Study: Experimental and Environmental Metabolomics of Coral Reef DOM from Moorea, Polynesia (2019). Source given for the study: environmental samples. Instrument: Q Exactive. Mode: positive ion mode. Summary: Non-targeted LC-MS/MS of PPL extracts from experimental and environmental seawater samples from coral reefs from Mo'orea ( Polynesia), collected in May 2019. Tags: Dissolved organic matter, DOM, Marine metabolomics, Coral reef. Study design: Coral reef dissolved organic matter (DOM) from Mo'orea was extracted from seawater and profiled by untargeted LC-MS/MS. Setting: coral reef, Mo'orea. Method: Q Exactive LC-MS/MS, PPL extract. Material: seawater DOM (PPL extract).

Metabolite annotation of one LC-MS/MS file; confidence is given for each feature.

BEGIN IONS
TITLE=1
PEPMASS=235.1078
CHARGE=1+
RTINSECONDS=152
79.0546 7 C6H7+
83.0494 6 C5H7O+
87.0443 7 C4H7O2+
93.0700 5 C7H9+
95.0494 8 C6H7O+
97.0649 7 C6H9O+
105.0699 5 C8H9+
107.0857 6 C8H11+
111.0441 8 C6H7O2+
113.0598 82 C6H9O2+
119.0855 6 C9H11+
123.0440 5 C7H7O2+
125.0598 6 C7H9O2+
133.1011 5 C10H13+
141.0546 6 C7H9O3+ (loss of C5H6N2)
147.1168 5 C11H15+ (loss of CN2O3)
151.0869 9 C8H11N2O+ (loss of C4H4O2)
153.0549 5 C8H9O3+ (loss of C4H6N2)
155.0701 7 C8H11O3+ (loss of C4H4N2)
161.0712 46 C9H9N2O+ (loss of C3H6O2)
171.0653 9
173.0807 5
175.0877 9 C10H11N2O+ (loss of C2H4O2)
175.1101 6
176.1074 10 C11H14NO+ (loss of CHNO2)
190.0856 8 C11H12NO2+ (loss of CH3NO)
190.1235 7
191.1185 5 C11H15N2O+ (loss of CO2)
193.0974 5 C10H13N2O2+ (loss of C2H2O)
203.0816 57 C11H11N2O2+ (loss of CH4O)
203.1175 5
207.1136 8 C11H15N2O2+ (loss of CO)
217.0984 29
217.1349 35
218.1168 6
235.1099 100 precursor
END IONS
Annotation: Composition C12H15N2O3+; not identified further.

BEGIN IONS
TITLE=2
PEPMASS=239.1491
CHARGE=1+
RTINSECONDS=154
89.0599 100 C4H9O2+
133.0860 45 C6H13O3+
151.0967 3
177.1125 4 C8H17O4+ (loss of C2H6O2)
195.1231 2
216.0547 5
221.1299 4
239.1455 10
END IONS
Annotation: Composition C10H23O6+; not identified further.

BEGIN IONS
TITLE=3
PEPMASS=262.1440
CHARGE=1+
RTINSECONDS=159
79.0546 4 C6H7+
82.0654 2 C5H8N+
83.0494 1 C5H7O+
85.0649 1 C5H9O+
95.0493 2 C6H7O+
97.0648 2 C6H9O+
98.0601 1 C5H8NO+
99.0442 5 C5H7O2+
107.0492 19 C7H7O+
109.0649 1 C7H9O+
111.0443 1 C6H7O2+
113.0598 2 C6H9O2+
125.0600 2 C7H9O2+
126.0551 9 C6H8NO2+
127.0753 2 C7H11O2+
133.0648 1 C9H9O+
144.0656 1 C6H10NO3+
149.0710 1
149.0963 1 C10H13O+
150.0551 1 C8H8NO2+
151.0757 1 C9H11O2+
152.0709 2 C8H10NO2+
157.0861 1 C8H13O3+
168.0657 5 C8H10NO3+ (loss of C7H10)
170.0817 1 C8H12NO3+ (loss of C7H8)
172.0966 1 C8H14NO3+ (loss of C7H6)
200.1432 1 C14H18N+ (loss of CH2O3)
209.1178 2 C12H17O3+ (loss of C3H3N)
216.1378 2 C14H18NO+ (loss of CH2O2)
220.1179 7
227.1275 2
244.1150 2
244.1373 5
244.1713 2
245.1311 1
262.1446 100 precursor
END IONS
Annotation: Composition C15H20NO3+; not identified further.

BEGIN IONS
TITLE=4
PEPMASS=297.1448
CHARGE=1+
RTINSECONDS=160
81.0701 3 C6H9+
83.0494 4 C5H7O+
87.0443 4 C4H7O2+
89.0600 5 C4H9O2+
93.0700 3 C7H9+
95.0494 5 C6H7O+
97.0650 3 C6H9O+
103.0392 6 C4H7O3+
107.0857 4 C8H11+
109.0651 4 C7H9O+
110.0602 22 C6H8NO+
112.0760 3 C6H10NO+
114.0916 14 C6H12NO+
121.1014 3
123.0805 4 C8H11O+
124.0758 8 C7H10NO+
149.0962 3 C10H13O+
152.0709 3 C8H10NO2+
159.0810 3 C11H11O+
173.0961 5 C12H13O+
184.1328 6 C10H18NO2+
190.1235 5 C12H16NO+
192.1025 5 C11H14NO2+
217.1351 3
233.1316 7
234.1127 8 C13H16NO3+ (loss of CH5NO2)
237.1262 5
251.1409 6
252.1221 7
253.1710 10
261.1253 12
262.1068 8 C14H16NO4+ (loss of H2O + NH3)
279.1348 38 C14H19N2O4+ (loss of H2O)
279.1700 6
280.1160 19
297.1453 100 precursor
END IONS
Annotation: Composition C14H21N2O5+; not identified further.

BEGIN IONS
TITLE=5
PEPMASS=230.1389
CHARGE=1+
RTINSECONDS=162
82.0654 66 C5H8N+
84.0810 6 C5H10N+
87.0443 7 C4H7O2+
100.0758 8 C5H10NO+
108.0809 6 C7H10N+
114.0917 3
115.0948 3
126.0915 17 C7H12NO+
130.1228 4
144.1021 100 C7H14NO2+ (loss of C4H6O2)
212.1280 4 C11H18NO3+ (loss of H2O)
END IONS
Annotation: Composition C11H20NO4+; not identified further.

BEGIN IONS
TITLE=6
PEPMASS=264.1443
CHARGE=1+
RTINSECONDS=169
86.0602 100 C4H8NO+
89.0598 16 C4H9O2+
101.0599 3
114.0551 68 C5H8NO2+
121.1011 3
123.0552 2
132.0657 5 C5H10NO3+
133.0860 9 C6H13O3+
151.0966 11 C6H15O4+
158.0814 31 C7H12NO3+
176.1069 3
177.1131 2
218.1187 4
219.1134 3
246.1117 14
246.1497 6
247.1094 3
END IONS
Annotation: Ion C11H22NO6+, likely [M+H]+ of C11H21NO6; structure open. Likely class: Carboxylic acids and derivatives.

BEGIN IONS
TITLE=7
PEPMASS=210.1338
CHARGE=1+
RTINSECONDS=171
87.0442 100 C4H7O2+
89.0598 2
100.1122 3
101.1155 3
103.0754 2
104.0788 2
164.1068 2
192.1018 4
192.1381 2
193.1066 2
END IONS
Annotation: Ion C8H20NO5+, likely [M+NH4]+ of C8H16O5; structure open.
Candidates for C8H16O5 [M+NH4]+, with the chance of each: 2-[2-(2-hydroxyethoxy)ethoxy]ethyl acetate, CC(=O)OCCOCCOCCO, p=28%; not listed, p=72%

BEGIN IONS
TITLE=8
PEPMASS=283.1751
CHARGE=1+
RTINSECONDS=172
87.0443 2 C4H7O2+
89.0599 100 C4H9O2+
133.0860 47 C6H13O3+
177.1124 8 C8H17O4+
195.1236 2 C8H19O5+ (loss of C4H8O2)
239.1503 2
283.1726 14 precursor
END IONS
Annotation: [M+H]+, C12H26O7, C(CO)OCCOCCOCCOCCOCCO, Hexaethylene glycol [level 2]

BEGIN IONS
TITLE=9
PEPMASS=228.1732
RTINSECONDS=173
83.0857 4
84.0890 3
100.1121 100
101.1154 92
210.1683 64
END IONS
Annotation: No confident match or formula.

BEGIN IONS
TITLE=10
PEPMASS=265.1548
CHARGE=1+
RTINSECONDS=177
95.0493 2 C6H7O+
105.0700 1 C8H9+
107.0856 2 C8H11+
119.0858 2 C9H11+
120.0809 5 C8H10N+
121.1013 2
124.0762 3 C7H10NO+
126.0915 2 C7H12NO+
135.0801 1
136.0755 1
138.1023 2
142.0867 2 C7H12NO2+
145.1016 2 C11H13+
149.0962 2 C10H13O+
149.1330 2 C11H17+
159.1171 2 C12H15+
174.0919 2 C11H12NO+ (loss of C3H9NO2)
175.0874 3 C10H11N2O+ (loss of C4H10O2)
176.1071 2 C11H14NO+ (loss of C3H7NO2)
187.1111 2 C13H15O+ (loss of CH6N2O2)
192.1024 2 C11H14NO2+ (loss of C3H7NO)
192.1392 3 C12H18NO+ (loss of C2H3NO2)
202.1233 2 C13H16NO+ (loss of CH5NO2)
206.1174 2 C12H16NO2+ (loss of C2H5NO)
219.1129 2 C12H15N2O2+ (loss of C2H6O)
219.1507 6
220.1082 3
220.1332 2 C13H18NO2+ (loss of CH3NO)
229.1352 7
230.1186 2 C14H16NO2+ (loss of H2O + NH3)
233.1288 3 C13H17N2O2+ (loss of CH4O)
247.1120 6
247.1447 37 C14H19N2O2+ (loss of H2O)
248.0916 3
248.1279 6 C14H18NO3+ (loss of NH3)
265.1551 100 precursor
END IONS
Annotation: Composition C14H21N2O3+; not identified further.

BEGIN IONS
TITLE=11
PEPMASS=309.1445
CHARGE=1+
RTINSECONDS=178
93.0699 3 C7H9+
95.0492 3 C6H7O+
109.0650 3 C7H9O+
110.0602 3 C6H8NO+
123.0803 3 C8H11O+
124.0758 6 C7H10NO+
133.1011 7 C10H13+
136.0757 3 C8H10NO+
138.0914 5 C8H12NO+
140.0706 3 C7H10NO2+
152.0706 5 C8H10NO2+
154.0866 3 C8H12NO2+
161.0960 3 C11H13O+
162.0919 3 C10H12NO+
175.1118 3 C12H15O+
191.1073 3 C12H15O2+
202.1226 4 C13H16NO+
203.1067 3 C13H15O2+
204.1022 6 C12H14NO2+
218.1177 4 C13H16NO2+ (loss of C2H5NO3)
220.1344 3 C13H18NO2+ (loss of C2H3NO3)
230.1178 4 C14H16NO2+ (loss of CH5NO3)
231.1026 3 C14H15O3+ (loss of CH6N2O2)
245.1284 5 C14H17N2O2+ (loss of CH2O2 + H2O)
246.1129 8 C14H16NO3+ (loss of CH5NO2)
247.1448 9 C14H19N2O2+ (loss of CH2O3)
248.1283 5 C14H18NO3+ (loss of CH3NO2)
263.1398 11 C14H19N2O3+ (loss of CH2O2)
264.1218 5
265.1546 6 C14H21N2O3+ (loss of CO2)
273.1244 8 C15H17N2O3+ (loss of 2 H2O)
274.1072 7 C15H16NO4+ (loss of H2O + NH3)
291.1344 38 C15H19N2O4+ (loss of H2O)
291.1697 6
292.1197 17
309.1447 100 precursor
END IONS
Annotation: Composition C15H21N2O5+; not identified further.

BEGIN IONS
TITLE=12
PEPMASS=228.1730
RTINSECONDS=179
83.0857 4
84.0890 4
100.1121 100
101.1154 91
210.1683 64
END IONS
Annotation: Unassigned.

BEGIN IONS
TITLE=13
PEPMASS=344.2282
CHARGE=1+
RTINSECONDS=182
87.0442 3
89.0599 100 C4H9O2+
133.0861 73 C6H13O3+
177.1124 16 C8H17O4+
221.1385 3
239.1492 4
283.1755 4
327.2019 39 C14H31O8+ (loss of NH3)
344.2241 2
END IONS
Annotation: C14H30O8, seen as [M+NH4]+; assigned to heptaethylene glycol, OCCOCCOCCOCCOCCOCCOCCO.
Candidates for C14H30O8 [M+NH4]+, with the chance of each: heptaethylene glycol, OCCOCCOCCOCCOCCOCCOCCO, p=96%; not listed, p=4%

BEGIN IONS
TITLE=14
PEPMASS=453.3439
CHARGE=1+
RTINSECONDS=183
100.1122 30 C6H14N+
130.1593 2
209.1653 18 C12H21N2O+
227.1758 100 C12H23N2O2+
418.1560 3
END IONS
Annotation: Composition C24H45N4O4+; not identified further.

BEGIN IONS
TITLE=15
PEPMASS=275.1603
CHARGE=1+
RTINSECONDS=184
84.0446 3
93.0700 2
95.0493 3
97.0650 4
105.0699 2
107.0856 3
109.0651 3
111.0806 12 C7H11O+
112.0759 5 C6H10NO+
119.0858 3
123.0806 3
124.0759 3
129.0660 4 C5H9N2O2+
130.0501 7 C5H8NO3+
139.0868 100 C7H11N2O+
140.0705 7 C7H10NO2+
147.0766 5 C5H11N2O3+
154.0865 29 C8H12NO2+
157.0979 4 C7H13N2O2+
163.0869 32 C9H11N2O+
165.1027 3
174.0914 4 C11H12NO+
181.0974 57 C9H13N2O2+ (loss of C3H10O3)
183.1137 9 C9H15N2O2+ (loss of C3H8O3)
194.0836 6
201.1235 9 C9H17N2O3+ (loss of C3H6O2)
212.1073 3
215.1397 15 C10H19N2O3+ (loss of C2H4O2)
229.1364 4
230.1163 4
233.1285 11
233.1498 71 C10H21N2O4+ (loss of C2H2O)
240.1023 3
257.1280 10
257.1509 16
258.1130 3
END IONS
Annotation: Composition C12H23N2O5+; not identified further.

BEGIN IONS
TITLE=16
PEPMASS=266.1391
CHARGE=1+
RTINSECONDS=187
98.0602 2 C5H8NO+
99.0442 2 C5H7O2+
109.0652 2 C7H9O+
119.0858 2 C9H11+
124.0758 3 C7H10NO+
138.0917 3 C8H12NO+
145.1010 2 C11H13+
148.0042 2
159.1168 2 C12H15+
161.0961 3 C11H13O+
162.0909 3 C10H12NO+
164.1070 2 C10H14NO+
178.1236 2 C11H16NO+ (loss of C3H4O3)
178.1593 2 C12H20N+ (loss of C2O4)
188.1062 3 C12H14NO+ (loss of C2H6O3)
190.0868 2 C11H12NO2+ (loss of C3H8O2)
192.1021 2 C11H14NO2+ (loss of C3H6O2)
194.1180 11 C11H16NO2+ (loss of C3H4O2)
202.1226 4 C13H16NO+ (loss of CH2O2 + H2O)
204.1021 3 C12H14NO2+ (loss of C2H6O2)
204.1385 2 C13H18NO+ (loss of CH2O3)
205.1212 3
206.1170 5 C12H16NO2+ (loss of C2H4O2)
207.1135 3
220.0978 2 C12H14NO3+ (loss of C2H6O)
220.1335 5 C13H18NO2+ (loss of CH2O2)
221.1290 7
222.1126 3 C12H16NO3+ (loss of C2H4O)
230.1182 9 C14H16NO2+ (loss of 2 H2O)
231.1030 2
248.0926 3
248.1284 42 C14H18NO3+ (loss of H2O)
248.1481 9
248.1681 3
249.1243 15
266.1393 100 precursor
END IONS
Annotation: Composition C14H20NO4+; not identified further.

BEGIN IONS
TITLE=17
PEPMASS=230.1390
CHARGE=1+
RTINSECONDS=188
81.0701 4 C6H9+
82.0654 43 C5H8N+
84.0810 12 C5H10N+
85.0649 4
86.0966 5 C5H12N+
87.0444 7 C4H7O2+
93.0700 5 C7H9+
95.0493 4
95.0855 5 C7H11+
97.0650 4 C6H9O+
99.0443 4
107.0857 7 C8H11+
109.0650 5 C7H9O+
112.1122 4
114.0552 4 C5H8NO2+
121.0651 4 C8H9O+
126.0915 29 C7H12NO+
130.1229 20 C7H16NO+
131.0856 4 C10H11+ (loss of CH9NO4)
135.0805 7 C9H11O+ (loss of C2H9NO3)
144.1022 26 C7H14NO2+ (loss of C4H6O2)
149.0967 10 C10H13O+ (loss of CH7NO3)
153.0910 5 C9H13O2+ (loss of C2H7NO2)
156.1021 5 C8H14NO2+ (loss of C3H6O2)
167.1068 5 C10H15O2+ (loss of CH5NO2)
168.1021 74 C9H14NO2+ (loss of C2H6O2)
174.1129 4 C8H16NO3+ (loss of C3H4O)
177.0914 14 C11H13O2+ (loss of 2 H2O + NH3)
184.1332 4
194.1169 6 C11H16NO2+ (loss of 2 H2O)
195.1021 19 C11H15O3+ (loss of H2O + NH3)
198.1128 4
212.1283 100 C11H18NO3+ (loss of H2O)
212.2015 4
213.1121 8 C11H17O4+ (loss of NH3)
230.1369 43 precursor
END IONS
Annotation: Ion C11H20NO4+, likely [M+H]+ of C11H19NO4; structure open.

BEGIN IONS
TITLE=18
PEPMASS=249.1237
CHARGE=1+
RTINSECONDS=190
81.0701 2 C6H9+
93.0701 2 C7H9+
95.0493 2 C6H7O+
97.0650 2 C6H9O+
107.0857 2 C8H11+
109.0650 2 C7H9O+
111.0805 2 C7H11O+
113.0599 2 C6H9O2+
119.0856 2 C9H11+
123.0808 2 C8H11O+
133.1015 2 C10H13+
145.1012 2 C11H13+
146.0601 2 C9H8NO+
159.1170 2 C12H15+ (loss of CH2N2O3)
160.0761 3 C10H10NO+ (loss of C3H7NO2)
161.0963 2 C11H13O+ (loss of C2H4N2O2)
162.0915 3 C10H12NO+ (loss of C3H5NO2)
176.1076 2 C11H14NO+ (loss of C2H3NO2)
177.1028 3 C10H13N2O+ (loss of C3H4O2)
185.1079 9 C12H13N2+ (loss of CH2O2 + H2O)
186.0918 2 C12H12NO+ (loss of CH5NO2)
188.1075 2 C12H14NO+ (loss of CH3NO2)
189.1033 2 C11H13N2O+ (loss of C2H4O2)
189.1257 2
190.0887 2
203.1191 2 C12H15N2O+ (loss of CH2O2)
204.1022 6 C12H14NO2+ (loss of CH3NO)
205.1341 2 C12H17N2O+ (loss of CO2)
207.1151 2
213.1026 3 C13H13N2O+ (loss of 2 H2O)
217.0975 4 C12H13N2O2+ (loss of CH4O)
221.1291 3 C12H17N2O2+ (loss of CO)
231.1136 34 C13H15N2O2+ (loss of H2O)
231.1485 5
232.0973 4 C13H14NO3+ (loss of NH3)
249.1246 100 precursor
END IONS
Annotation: Composition C13H17N2O3+; not identified further.
